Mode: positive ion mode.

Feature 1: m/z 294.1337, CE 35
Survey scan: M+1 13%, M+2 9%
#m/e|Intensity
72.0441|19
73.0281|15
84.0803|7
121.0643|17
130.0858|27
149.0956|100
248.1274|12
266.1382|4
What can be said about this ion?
Likely formula C15H19NO5 ([M+H]+, ion C15H20NO5+). Retention 40 s.
Peak assignments: 72.0441 C3H6NO+; 73.0281 C3H5O2+; 84.0803 C5H10N+; 121.0643 C8H9O+; 130.0858 C6H12NO2+; 149.0956 C10H13O+; 248.1274 C14H18NO3+ (CH2O2 lost); 266.1382 C14H20NO4+ (CO lost)

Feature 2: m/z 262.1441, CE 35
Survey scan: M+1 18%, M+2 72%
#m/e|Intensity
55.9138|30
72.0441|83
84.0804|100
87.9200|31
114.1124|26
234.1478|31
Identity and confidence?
The ion is C15H20NO3+. Retention 42 s.
Peak assignments: 72.0441 C3H6NO+; 84.0804 C5H10N+; 234.1478 C14H20NO2+ (CO lost)

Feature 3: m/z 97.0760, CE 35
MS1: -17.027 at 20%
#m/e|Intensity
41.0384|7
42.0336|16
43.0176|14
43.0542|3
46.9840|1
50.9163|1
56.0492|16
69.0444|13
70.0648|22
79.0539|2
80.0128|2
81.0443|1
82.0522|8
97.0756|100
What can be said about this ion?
The ion is C5H9N2+. Retention 46 s.
Peak assignments: 41.0384 C3H5+ (C2H4N2 lost); 42.0336 C2H4N+ (C3H5N lost); 43.0542 C3H7+ (C2H2N2 lost); 56.0492 C3H6N+ (C2H3N lost); 69.0444 C3H5N2+ (C2H4 lost); 70.0648 C4H8N+ (HCN lost); 81.0443 C4H5N2+ (CH4 lost); 97.0756 precursor

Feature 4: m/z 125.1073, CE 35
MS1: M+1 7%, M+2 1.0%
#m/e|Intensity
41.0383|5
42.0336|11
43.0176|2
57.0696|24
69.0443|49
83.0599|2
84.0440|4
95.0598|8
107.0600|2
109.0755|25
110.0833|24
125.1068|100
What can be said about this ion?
The ion is C7H13N2+. Retention 46 s.
Peak assignments: 41.0383 C3H5+ (C4H8N2 lost); 42.0336 C2H4N+ (C5H9N lost); 57.0696 C4H9+ (C3H4N2 lost); 69.0443 C3H5N2+ (C4H8 lost); 83.0599 C4H7N2+ (C3H6 lost); 95.0598 C5H7N2+ (C2H6 lost); 109.0755 C6H9N2+ (CH4 lost); 125.1068 precursor

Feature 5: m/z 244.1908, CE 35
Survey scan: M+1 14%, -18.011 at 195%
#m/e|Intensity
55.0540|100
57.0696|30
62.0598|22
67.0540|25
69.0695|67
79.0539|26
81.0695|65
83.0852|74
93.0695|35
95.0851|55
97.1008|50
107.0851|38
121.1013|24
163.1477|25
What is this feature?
Likely formula C13H25NO3 ([M+H]+, ion C13H26NO3+). Retention 49 s.
Peak assignments: 55.0540 C4H7+; 57.0696 C4H9+; 62.0598 C2H8NO+; 67.0540 C5H7+; 69.0695 C5H9+; 79.0539 C6H7+; 81.0695 C6H9+; 83.0852 C6H11+; 93.0695 C7H9+; 95.0851 C7H11+; 97.1008 C7H13+; 107.0851 C8H11+; 121.1013 C9H13+; 163.1477 C12H19+ (CH7NO3 lost)

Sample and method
Organism or sample type: Homo sapiens
Acquired on: Thermo Orbitrap Fusion Lumos Tribrid
Method: HILIC positive
Material: bone marrow serum
Clinical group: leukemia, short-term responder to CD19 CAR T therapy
Treatment: CD19 CAR T cell therapy
Time: day 28 after CAR T infusion
Run details: outcome: Short term responders
Data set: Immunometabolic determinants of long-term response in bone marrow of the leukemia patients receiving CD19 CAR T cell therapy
